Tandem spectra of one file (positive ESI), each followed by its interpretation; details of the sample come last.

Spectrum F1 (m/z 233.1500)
233.150	151 [precursor]
217.108	73
215.139	67 [C10H19N2O3+ (loss of H2O)]
188.092	150 [C8H14NO4+ (loss of C2H7N)]
187.144	269 [C9H19N2O2+ (loss of CH2O2)]
132.102	339 [C6H14NO2+ (loss of C4H7NO2)]
101.071	59 [C4H9N2O+ (loss of C6H12O3)]
86.097	227 [C5H12N+ (loss of C5H9NO4)]
74.060	999 [C3H8NO+ (loss of C7H13NO3)]
56.050	105 [C3H6N+ (loss of C7H15NO4)]
-> Composition C10H21N2O4+; not identified further. Class: Carboxylic acids and derivatives. Estimated probability 1.00. It comes off at 0.5 min.

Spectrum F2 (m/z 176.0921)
160.076	361
149.024	72
144.066	586 [C6H10NO3+ (loss of CH4O)]
128.951	192
119.049	68
114.092	999 [C6H12NO+ (loss of CH2O3)]
108.048	68
102.055	140 [C4H8NO2+ (loss of C3H6O2)]
76.040	72 [C2H6NO2+ (loss of C5H8O2)]
75.027	297
-> C7H14NO4+; most likely C7H13NO4 as [M+H]+. No structure assigned. Estimated probability 0.94. It comes off at 0.6 min.

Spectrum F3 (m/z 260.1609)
243.134	577 [C11H19N2O4+ (loss of NH3)]
242.150	999 [C11H20N3O3+ (loss of H2O)]
214.108	499 [C10H16NO4+ (loss of CH6N2)]
197.129	613 [C10H17N2O2+ (loss of CH5NO2)]
132.102	499 [C6H14NO2+ (loss of C5H8N2O2)]
130.050	306 [C5H8NO3+ (loss of C6H14N2O)]
86.097	633 [C5H12N+ (loss of C6H10N2O4)]
85.065	202 [C5H9O+ (loss of C6H13N3O3)]
84.045	440 [C4H6NO+ (loss of C7H16N2O3)]
83.061	359 [C4H7N2+ (loss of C7H15NO4)]
-> C11H22N3O4+; most likely C11H21N3O4 as [M+H]+. No structure assigned. Class: Carboxylic acids and derivatives. Estimated probability 0.95. It comes off at 0.6 min.
Candidates for C11H21N3O4 [M+H]+, with the chance of each: Gln-Ile, CCC(C)C(NC(=O)C(N)CCC(N)=O)C(=O)O: 0.10 | Gln-Leu, CC(C)CC(NC(=O)C(N)CCC(N)=O)C(=O)O: 0.06 | none of these: 0.84

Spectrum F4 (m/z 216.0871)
198.076	410 [C9H12NO4+ (loss of H2O)]
180.066	521 [C9H10NO3+ (loss of 2 H2O)]
173.081	383 [C8H13O4+ (loss of HNCO)]
170.081	999 [C8H12NO3+ (loss of CH2O2)]
155.070	347 [C8H11O3+ (loss of CH3NO2)]
152.071	436 [C8H10NO2+ (loss of CH2O2 + H2O)]
113.060	426 [C6H9O2+ (loss of C3H5NO3)]
111.044	409 [C6H7O2+ (loss of C3H7NO3)]
76.040	512 [C2H6NO2+ (loss of C7H8O3)]
71.050	349 [C4H7O+ (loss of C5H7NO4)]
-> C9H14NO5+; most likely C9H13NO5 as [M+H]+. No structure assigned. Class: Carboxylic acids and derivatives. Estimated probability 0.97. It comes off at 0.6 min.
Candidates for C9H13NO5 [M+H]+, with the chance of each: O=C(O)CCC=CCC(=O)NCC(=O)O (in silico): 0.16 | none of these: 0.84

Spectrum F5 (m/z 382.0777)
252.073	128
207.048	87
206.045	999 [C10H8NO4+ (loss of C6H8O6)]
178.050	140 [C9H8NO3+]
85.028	47 [C4H5O2+]
-> C16H16NO10+; most likely C16H15NO10 as [M+H]+. No structure assigned. Class: Organooxygen compounds. Estimated probability 0.96. It comes off at 0.6 min.

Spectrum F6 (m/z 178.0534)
132.048	47 [C5H10NOS+ (loss of CH2O2)]
103.021	105 [C4H7OS+ (loss of C2H5NO2)]
76.040	238 [C2H6NO2+ (loss of C4H6OS)]
75.027	999 [C3H7S+ (loss of C3H5NO3)]
-> C6H12NO3S+; most likely C6H11NO3S as [M+H]+. No structure assigned. Class: Carboxylic acids and derivatives. Estimated probability 0.99. It comes off at 0.6 min.
Candidates for C6H11NO3S [M+H]+, with the chance of each: 2-(3-methylsulfanylpropanoylamino)acetic acid, CSCCC(=O)NCC(=O)O (in silico): 0.20 | none of these: 0.80

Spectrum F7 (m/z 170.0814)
170.081	696 [precursor]
155.058	999 [C7H9NO3+•]
129.102	985
124.076	272 [C7H10NO+ (loss of CH2O2)]
124.039	301 [C6H6NO2+ (loss of C2H6O)]
111.044	231 [C6H7O2+ (loss of C2H5NO)]
109.065	297 [C7H9O+ (loss of CH3NO2)]
106.065	572 [C7H8N+ (loss of CH2O2 + H2O)]
100.112	239
95.013	578 [C5H3O2+ (loss of C3H9NO)]
-> Composition C8H12NO3+; not identified further. May be an in-source fragment. Estimated probability 0.99. It comes off at 0.6 min.

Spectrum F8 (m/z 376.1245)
184.069	51
183.065	485 [C9H11O4+ (loss of C6H11NO6)]
166.058	115
165.055	999 [C9H9O3+]
137.060	115 [C8H9O2+]
-> C15H22NO10+; most likely C15H18O10 as [M+NH4]+. No structure assigned. Class: Organooxygen compounds. Estimated probability 1.00. It comes off at 0.7 min.
Candidates for C15H18O10 [M+NH4]+, with the chance of each: O=C(O)CCc1cc(O)cc(OC2OC(C(=O)O)C(O)C(O)C2O)c1: 0.08 | O=C(CCc1cc(O)cc(O)c1)OC1OC(C(=O)O)C(O)C(O)C1O (in silico): 0.03 | none of these: 0.89

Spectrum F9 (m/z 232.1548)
232.155	383 [precursor]
217.107	246
208.955	70
173.081	225 [C8H13O4+ (loss of C3H9N)]
114.055	266 [C5H8NO2+ (loss of C6H14O2)]
99.044	77 [C5H7O2+ (loss of C6H15NO2)]
86.097	774 [C5H12N+ (loss of C6H10O4)]
85.029	999 [C4H5O2+ (loss of C7H17NO2)]
74.060	101 [C3H8NO+ (loss of C8H14O3)]
60.081	122 [C3H10N+ (loss of C8H12O4)]
-> Lipid: CAR 4:0 (C11H21NO4, [M+H]+). The spectrum gives chain length, not branching or attachment site. It comes off at 0.7 min.

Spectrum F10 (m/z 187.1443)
187.144	203 [precursor]
163.941	112
145.134	999 [C7H17N2O+ (loss of C2H2O)]
142.087	117
128.107	836 [C7H14NO+ (loss of C2H5NO)]
119.975	92
109.101	308
86.097	655 [C5H12N+ (loss of C4H7NO2)]
67.055	194
60.045	211 [C2H6NO+ (loss of C7H13NO)]
-> Formula C9H18N2O2, ion [M+H]+. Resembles N-(5-acetamidopentyl)acetamide (C(CCCNC(C)=O)CNC(C)=O) but not peak for peak; possibly an isomer. Belongs to Carboxylic acids and derivatives. It comes off at 0.7 min.

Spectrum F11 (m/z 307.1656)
307.166	999 [precursor]
278.181	57
261.160	161 [C15H21N2O2+ (loss of CH2O2)]
227.079	81
225.063	139
152.071	62 [C8H10NO2+ (loss of C8H13NO2)]
130.086	136 [C6H12NO2+ (loss of C10H11NO2)]
123.055	54 [C6H7N2O+ (loss of C10H16O3)]
121.065	54 [C8H9O+ (loss of C8H14N2O3)]
84.081	137 [C5H10N+]
-> C16H23N2O4+; most likely C16H22N2O4 as [M+H]+. No structure assigned. Estimated probability 0.94. It comes off at 0.7 min.

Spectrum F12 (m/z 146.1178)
146.118	303 [precursor]
130.050	148
123.965	193
112.112	128
102.055	150 [C4H8NO2+ (loss of C3H8)]
100.112	871 [C6H14N+ (loss of CH2O2)]
86.097	999 [C5H12N+ (loss of C2H4O2)]
84.081	214 [C5H10N+ (loss of C2H6O2)]
84.045	331 [C4H6NO+ (loss of C3H10O)]
72.081	639 [C4H10N+ (loss of C3H6O2)]
-> Composition C7H16NO2+; not identified further. Class: Carboxylic acids and derivatives. Estimated probability 1.00. It comes off at 0.7 min.

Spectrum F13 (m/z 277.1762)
277.176	376 [precursor]
259.165	94 [C12H23N2O4+ (loss of H2O)]
119.090	49
118.086	999 [C5H12NO2+ (loss of C7H13NO3)]
101.079	57
100.076	870 [C5H10NO+ (loss of C7H15NO4)]
88.076	50 [C4H10NO+ (loss of C8H15NO4)]
82.065	51 [C5H8N+ (loss of C7H17NO5)]
-> C12H25N2O5+; most likely C12H24N2O5 as [M+H]+. No structure assigned. Class: Carboxylic acids and derivatives. Estimated probability 1.00. It comes off at 0.8 min.

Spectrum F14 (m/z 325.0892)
325.088	53 [precursor]
241.031	165 [C6H13N2O4S2+ (loss of C5H8O)]
206.085	56 [C8H16NO3S+ (loss of C3H5NO2S)]
205.072	81
204.069	999 [C8H14NO3S+ (loss of C3H7NO2S)]
153.999	54 [C3H8NO2S2+ (loss of C8H13NO3)]
151.984	102 [C3H6NO2S2+ (loss of C8H15NO3)]
122.027	95 [C3H8NO2S+]
120.996	49 [C3H5O3S+]
57.070	149 [C4H9+]
-> C11H21N2O5S2+; most likely C11H20N2O5S2 as [M+H]+. No structure assigned. Class: Carboxylic acids and derivatives. Estimated probability 0.98. It comes off at 0.8 min.
Candidates for C11H20N2O5S2 [M+H]+, with the chance of each: CCCCC(=O)NC(CSSCC(N)C(=O)O)C(=O)O (in silico): 0.22 | none of these: 0.78

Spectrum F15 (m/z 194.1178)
194.118	728 [precursor]
135.044	314 [C8H7O2+ (loss of C3H9N)]
124.043	216
121.029	999 [C7H5O2+ (loss of C4H11N)]
120.045	862 [C7H6NO+ (loss of C4H10O)]
112.087	251
89.060	46
70.066	426 [C4H8N+ (loss of C7H8O2)]
58.066	91 [C3H8N+ (loss of C8H8O2)]
-> Composition C11H16NO2+; not identified further. Estimated probability 1.00. It comes off at 0.8 min.
Candidates for C11H15NO2 [M+H]+, with the chance of each: Butyl 4-aminobenzoate, CCCCOC(=O)c1ccc(N)cc1: 0.26 | Butyl anthranilate, CCCCOC(=O)c1ccccc1N: 0.06 | Isobutyl anthranilate, CC(C)COC(=O)c1ccccc1N: 0.05 | none of these: 0.63

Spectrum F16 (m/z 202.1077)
169.086	150
156.102	355 [C8H14NO2+ (loss of CH2O2)]
132.970	319
127.075	165 [C7H11O2+ (loss of C2H5NO2)]
123.080	221 [C8H11O+ (loss of CH5NO3)]
112.076	241 [C6H10NO+ (loss of C3H6O3)]
109.065	466 [C7H9O+ (loss of C2H7NO3)]
86.097	155 [C5H12N+ (loss of C4H4O4)]
83.086	159 [C6H11+ (loss of C3H5NO4)]
81.070	999 [C6H9+ (loss of C3H7NO4)]
-> Composition C9H16NO4+; not identified further. Class: Carboxylic acids and derivatives. Estimated probability 0.99. It comes off at 0.8 min.

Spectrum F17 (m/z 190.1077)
190.108	111 [precursor]
172.097	231 [C8H14NO3+ (loss of H2O)]
162.055	153
146.060	791
133.032	113
132.048	245
130.050	127 [C5H8NO3+ (loss of C3H8O)]
97.065	190 [C6H9O+ (loss of C2H7NO3)]
76.040	999 [C2H6NO2+ (loss of C6H10O2)]
69.070	700 [C5H9+ (loss of C3H7NO4)]
-> Composition C8H16NO4+; not identified further. Class: Carboxylic acids and derivatives. Estimated probability 1.00. It comes off at 0.8 min.

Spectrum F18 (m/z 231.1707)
212.165	273
208.956	155
147.077	115 [C5H11N2O3+ (loss of C6H12)]
142.123	142 [C8H16NO+ (loss of C3H7NO2)]
133.076	109 [C8H9N2+ (loss of C3H14O3)]
130.050	309 [C5H8NO3+ (loss of C6H15N)]
86.097	999 [C5H12N+ (loss of C6H11NO3)]
84.960	151
84.045	95 [C4H6NO+ (loss of C7H17NO2)]
72.081	657 [C4H10N+ (loss of C7H13NO3)]
-> C11H23N2O3+; most likely C11H22N2O3 as [M+H]+. No structure assigned. Class: Carboxylic acids and derivatives. Estimated probability 0.92. It comes off at 0.9 min.
Candidates for C11H22N2O3 [M+H]+, with the chance of each: Valylleucine, CC(C)CC(NC(=O)C(N)C(C)C)C(=O)O: 0.11 | Leucylvaline, CC(C)CC(N)C(=O)NC(C(=O)O)C(C)C: 0.09 | none of these: 0.80

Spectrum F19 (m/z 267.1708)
267.171	713 [precursor]
251.148	175
250.144	999 [C14H20NO3+ (loss of NH3)]
197.074	101
179.071	218 [C10H11O3+ (loss of C4H12N2)]
163.087	445 [C9H11N2O+ (loss of C5H12O2)]
163.076	214 [C10H11O2+ (loss of C4H12N2O)]
137.060	439 [C8H9O2+ (loss of C6H14N2O)]
105.034	258 [C7H5O+ (loss of C7H18N2O2)]
72.081	635 [C4H10N+ (loss of C10H13NO3)]
-> C14H23N2O3+; most likely C14H22N2O3 as [M+H]+. No structure assigned. Class: Phenols. Estimated probability 0.96. It comes off at 0.9 min.
Candidates for C14H22N2O3 [M+H]+, with the chance of each: COc1cc(CCC(=O)NCCCCN)ccc1O: 0.32 | COc1ccc(CCC(=O)NCCCCN)cc1O (in silico): 0.07 | none of these: 0.61

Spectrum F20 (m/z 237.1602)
237.160	999 [precursor]
221.129	23 [C12H17N2O2+ (loss of CH4)]
220.133	35 [C13H18NO2+ (loss of NH3)]
192.102	71 [C11H14NO2+ (loss of C2H7N)]
163.076	96 [C10H11O2+ (loss of C3H10N2)]
149.060	114 [C9H9O2+ (loss of C4H12N2)]
137.108	151 [C8H13N2+ (loss of C5H8O2)]
105.034	168 [C7H5O+ (loss of C6H16N2O)]
89.060	43
59.050	51 [C3H7O+ (loss of C10H14N2O)]
-> Best ion formula, uncertain: C13H21N2O2+. Estimated probability 0.81. It comes off at 0.9 min.

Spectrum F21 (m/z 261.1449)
261.145	152 [precursor]
244.118	125 [C11H18NO5+ (loss of NH3)]
198.113	137 [C10H16NO3+ (loss of CH5NO2)]
159.092	44
132.102	618 [C6H14NO2+ (loss of C5H7NO3)]
130.050	171 [C5H8NO3+ (loss of C6H13NO2)]
86.097	999 [C5H12N+ (loss of C6H9NO5)]
84.045	285 [C4H6NO+ (loss of C7H15NO4)]
69.070	51
-> [M+H]+, C11H20N2O5, CC(C)CC(N=C(O)CCC(N)C(=O)O)C(=O)O, gamma-Glutamylleucine [level 2] Regioisomers cannot be ruled out by MS2. Class: Organic acids and derivatives > Carboxylic acids and derivatives. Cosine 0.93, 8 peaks. It comes off at 1.0 min.

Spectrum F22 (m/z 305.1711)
305.171	174 [precursor]
259.166	279 [C12H23N2O4+ (loss of CH2O2)]
146.081	755 [C6H12NO3+ (loss of C7H13NO3)]
132.102	125 [C6H14NO2+ (loss of C7H11NO4)]
125.060	79 [C7H9O2+ (loss of C6H16N2O4)]
116.071	93 [C5H10NO2+ (loss of C8H15NO4)]
100.076	999 [C5H10NO+]
86.097	81 [C5H12N+]
85.029	119 [C4H5O2+]
84.081	90 [C5H10N+]
-> C13H25N2O6+; most likely C13H24N2O6 as [M+H]+. No structure assigned. Class: Carboxylic acids and derivatives. Estimated probability 1.00. It comes off at 1.0 min.

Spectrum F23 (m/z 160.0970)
113.964	151
85.065	479 [C5H9O+ (loss of C2H5NO2)]
76.040	944 [C2H6NO2+ (loss of C5H8O)]
58.074	46
57.070	999 [C4H9+ (loss of C3H5NO3)]
-> C7H14NO3+; most likely C7H13NO3 as [M+H]+. No structure assigned. Class: Carboxylic acids and derivatives. Estimated probability 0.98. It comes off at 1.1 min.
Candidates for C7H13NO3 [M+H]+, with the chance of each: Gly-C5:0, CCCCC(=O)NCC(=O)O: 0.20 | Isovalerylglycine, CC(C)CC(=O)NCC(=O)O: 0.08 | none of these: 0.72

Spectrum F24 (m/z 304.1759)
304.176	999 [precursor]
259.166	357
245.102	190 [C11H17O6+ (loss of C3H9N)]
227.092	180 [C11H15O5+ (loss of C3H11NO)]
146.081	660 [C6H12NO3+ (loss of C8H14O3)]
143.071	346 [C7H11O3+ (loss of C7H15NO3)]
125.060	672 [C7H9O2+ (loss of C7H17NO4)]
100.076	905 [C5H10NO+]
85.029	695 [C4H5O2+]
60.081	197 [C3H10N+]
-> acylcarnitine; CAR 7:1;O2; C14H25NO6; [M+H]+. It comes off at 1.1 min.

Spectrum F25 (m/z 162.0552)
162.055	999 [precursor]
144.045	22 [C9H6NO+ (loss of H2O)]
116.071	13
105.034	194 [C7H5O+ (loss of C2H3NO)]
84.960	22
-> Composition C9H8NO2+; not identified further. Estimated probability 1.00. It comes off at 1.2 min.
Candidates for C9H9NO3 [M+H-H2O]+, with the chance of each: Hippuric acid, O=C(O)CNC(=O)c1ccccc1: 0.30 | none of these: 0.70

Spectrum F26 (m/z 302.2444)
302.244	509 [precursor]
285.124	86
284.234	59 [C15H30N3O2+ (loss of H2O)]
163.076	71 [C10H11O2+ (loss of C5H21N3O)]
142.123	211 [C8H16NO+ (loss of C7H16N2O2)]
133.134	748 [C6H17N2O+ (loss of C9H15NO2)]
116.107	999 [C6H14NO+ (loss of C9H18N2O2)]
111.117	77 [C8H15+ (loss of C7H17N3O3)]
98.097	163 [C6H12N+]
72.081	438 [C4H10N+]
-> C15H32N3O3+; most likely C15H31N3O3 as [M+H]+. No structure assigned. Class: Carboxylic acids and derivatives. Estimated probability 0.83. It comes off at 1.2 min.

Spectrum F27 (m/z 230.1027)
212.092	215 [C10H14NO4+ (loss of H2O)]
184.097	476 [C9H14NO3+ (loss of CH2O2)]
166.086	219 [C9H12NO2+ (loss of CH2O2 + H2O)]
155.071	225 [C8H11O3+ (loss of C2H5NO2)]
137.060	734 [C8H9O2+ (loss of C2H7NO3)]
116.071	999 [C5H10NO2+ (loss of C5H6O3)]
109.065	461 [C7H9O+ (loss of C3H7NO4)]
86.097	472 [C5H12N+ (loss of C5H4O5)]
81.070	202 [C6H9+ (loss of C4H7NO5)]
76.040	237 [C2H6NO2+ (loss of C8H10O3)]
-> C10H16NO5+; most likely C10H15NO5 as [M+H]+. No structure assigned. Class: Carboxylic acids and derivatives. Estimated probability 0.91. It comes off at 1.2 min.

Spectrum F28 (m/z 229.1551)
229.155	130 [precursor]
184.097	291 [C9H14NO3+ (loss of C2H7N)]
155.070	136 [C8H11O3+ (loss of C3H10N2)]
137.060	308 [C8H9O2+ (loss of C3H12N2O)]
116.071	999 [C5H10NO2+ (loss of C6H11NO)]
109.065	182 [C7H9O+ (loss of C4H12N2O2)]
93.070	136 [C7H9+ (loss of C4H12N2O3)]
86.097	534 [C5H12N+ (loss of C6H9NO3)]
81.070	124 [C6H9+ (loss of C5H12N2O3)]
70.066	112 [C4H8N+ (loss of C7H13NO3)]
-> C11H21N2O3+; most likely C11H20N2O3 as [M+H]+. No structure assigned. Class: Carboxylic acids and derivatives. Estimated probability 0.97. It comes off at 1.2 min.
Candidates for C11H20N2O3 [M+H]+, with the chance of each: Leucylproline, CC(C)CC(N)C(=O)N1CCCC1C(=O)O: 0.22 | H-Ile-Pro-OH, CCC(C)C(N)C(=O)N1CCCC1C(=O)O: 0.13 | none of these: 0.65

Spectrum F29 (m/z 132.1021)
132.102	76 [precursor]
125.003	111
113.964	125
106.992	129
97.008	69
90.055	61 [C3H8NO2+ (loss of C3H6)]
86.097	999 [C5H12N+ (loss of CH2O2)]
86.060	69 [C4H8NO+ (loss of C2H6O)]
72.937	146
72.081	103 [C4H10N+ (loss of C2H4O2)]
-> C6H14NO2+; most likely C6H13NO2 as [M+H]+. No structure assigned. Class: Carboxylic acids and derivatives. Estimated probability 0.97. It comes off at 1.3 min.
Candidates for C6H13NO2 [M+H]+, with the chance of each: Leucine, CC(C)CC(N)C(=O)O: 0.14 | Isoleucine, CCC(C)C(N)C(=O)O: 0.12 | Norleucine, CCCCC(N)C(=O)O: 0.05 | none of these: 0.69

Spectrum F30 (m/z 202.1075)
202.108	106 [precursor]
184.097	75 [C9H14NO3+ (loss of H2O)]
156.102	90 [C8H14NO2+ (loss of CH2O2)]
127.076	150 [C7H11O2+ (loss of C2H5NO2)]
109.065	121 [C7H9O+ (loss of C2H7NO3)]
86.068	59
85.065	999 [C5H9O+ (loss of C4H7NO3)]
81.070	82 [C6H9+ (loss of C3H7NO4)]
76.040	235 [C2H6NO2+ (loss of C7H10O2)]
67.055	57 [C5H7+ (loss of C4H9NO4)]
-> Composition C9H16NO4+; not identified further. Class: Carboxylic acids and derivatives. Estimated probability 1.00. It comes off at 1.4 min.

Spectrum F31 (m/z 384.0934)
307.759	55
291.308	57
208.061	341 [C10H10NO4+ (loss of C6H8O6)]
190.050	208 [C10H8NO3+ (loss of C6H10O7)]
163.058	105
162.055	999 [C9H8NO2+]
141.018	127 [C6H5O4+]
131.034	61 [C5H7O4+]
114.861	62
85.029	93 [C4H5O2+]
-> C16H18NO10+; most likely C16H17NO10 as [M+H]+. No structure assigned. Class: Organooxygen compounds. Estimated probability 0.96. It comes off at 1.4 min.

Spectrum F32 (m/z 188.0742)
188.074	999 [precursor]
162.055	180
142.069	494 [C7H12NS+ (loss of CH2O2)]
109.101	187 [C8H13+ (loss of HNO2S)]
105.001	198 [C3H5O2S+ (loss of C5H9N)]
86.990	165 [C3H3OS+ (loss of C5H11NO)]
84.081	922 [C5H10N+ (loss of C3H4O2S)]
76.040	190 [C2H6NO2+ (loss of C6H8S)]
67.055	124 [C5H7+ (loss of C3H7NO2S)]
58.996	167 [C2H3S+ (loss of C6H11NO2)]
-> Composition C8H14NO2S+; not identified further. Class: Carboxylic acids and derivatives. Estimated probability 0.91. It comes off at 1.5 min.

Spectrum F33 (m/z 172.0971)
172.097	290 [precursor]
148.977	232
130.967	358
126.092	999 [C7H12NO+ (loss of CH2O2)]
111.081	195 [C7H11O+ (loss of CH3NO2)]
100.112	338 [C6H14N+ (loss of C2O3)]
97.065	304 [C6H9O+ (loss of C2H5NO2)]
95.086	532 [C7H11+ (loss of CH3NO3)]
84.960	278
69.070	351 [C5H9+ (loss of C3H5NO3)]
-> C8H14NO3+; most likely C8H13NO3 as [M+H]+. No structure assigned. Estimated probability 0.94. It comes off at 1.6 min.

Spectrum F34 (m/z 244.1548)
244.154	73 [precursor]
191.108	68 [C12H15O2+ (loss of 2 H2O + NH3)]
151.112	75 [C10H15O+ (loss of C2H7NO3)]
124.121	134
123.117	999 [C9H15+ (loss of C3H7NO4)]
109.101	121 [C8H13+ (loss of C4H9NO4)]
86.097	884 [C5H12N+ (loss of C7H10O4)]
85.029	173 [C4H5O2+ (loss of C8H17NO2)]
81.070	101 [C6H9+ (loss of C6H13NO4)]
61.011	72
-> Composition C12H22NO4+; not identified further. Class: Carboxylic acids and derivatives. Estimated probability 0.99. It comes off at 1.6 min.

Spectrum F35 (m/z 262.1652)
244.154	99 [C12H22NO4+ (loss of H2O)]
169.123	75 [C10H17O2+ (loss of C2H7NO3)]
151.112	124 [C10H15O+ (loss of C2H9NO4)]
124.120	95
123.117	999 [C9H15+ (loss of C3H9NO5)]
109.101	133 [C8H13+ (loss of C4H11NO5)]
107.086	54 [C8H11+ (loss of C4H13NO5)]
86.060	62 [C4H8NO+ (loss of C8H16O4)]
81.070	63 [C6H9+ (loss of C6H15NO5)]
70.066	61 [C4H8N+ (loss of C8H16O5)]
-> Composition C12H24NO5+; not identified further. Class: Carboxylic acids and derivatives. Estimated probability 1.00. It comes off at 1.6 min.

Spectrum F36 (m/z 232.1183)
217.107	216
215.092	99 [C10H15O5+ (loss of NH3)]
208.955	130
155.071	258 [C8H11O3+ (loss of C2H7NO2)]
148.061	999 [C5H10NO4+ (loss of C5H8O)]
130.050	950 [C5H8NO3+ (loss of C5H10O2)]
102.055	294 [C4H8NO2+ (loss of C6H10O3)]
85.065	140 [C5H9O+ (loss of C5H9NO4)]
84.045	359 [C4H6NO+ (loss of C6H12O4)]
57.070	213 [C4H9+ (loss of C6H9NO5)]
-> C10H18NO5+; most likely C10H17NO5 as [M+H]+. No structure assigned. Class: Carboxylic acids and derivatives. Estimated probability 0.96. It comes off at 1.6 min.
Candidates for C10H17NO5 [M+H]+, with the chance of each: CC(C)CC(=O)NC(CCC(=O)O)C(=O)O: 0.32 | Glu-C5:0, CCCCC(=O)NC(CCC(=O)O)C(=O)O (in silico): 0.03 | none of these: 0.65

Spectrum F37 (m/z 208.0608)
208.061	184 [precursor]
163.058	105
162.055	999 [C9H8NO2+ (loss of CH2O2)]
-> Composition C10H10NO4+; not identified further. Estimated probability 0.99. It comes off at 1.7 min.

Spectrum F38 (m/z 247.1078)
247.108	52 [precursor]
230.082	61 [C13H12NO3+ (loss of NH3)]
224.928	93
184.076	52 [C12H10NO+ (loss of CH5NO2)]
156.081	378 [C11H10N+ (loss of C2H5NO3)]
124.087	58
105.034	999 [C7H5O+ (loss of C6H10N2O2)]
98.984	55
86.097	101
85.029	81 [C4H5O2+ (loss of C9H10N2O)]
-> Composition C13H15N2O3+; not identified further. Estimated probability 0.98. It comes off at 1.7 min.

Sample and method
Organism or sample type: Mus musculus
Mass spectrometer: Q Exactive
Method: C18 positive mode DDA Q Exactive
Material: feces
Dataset: Maternal Infant Mouse Antibiotics
Tags: antibiotics, milk
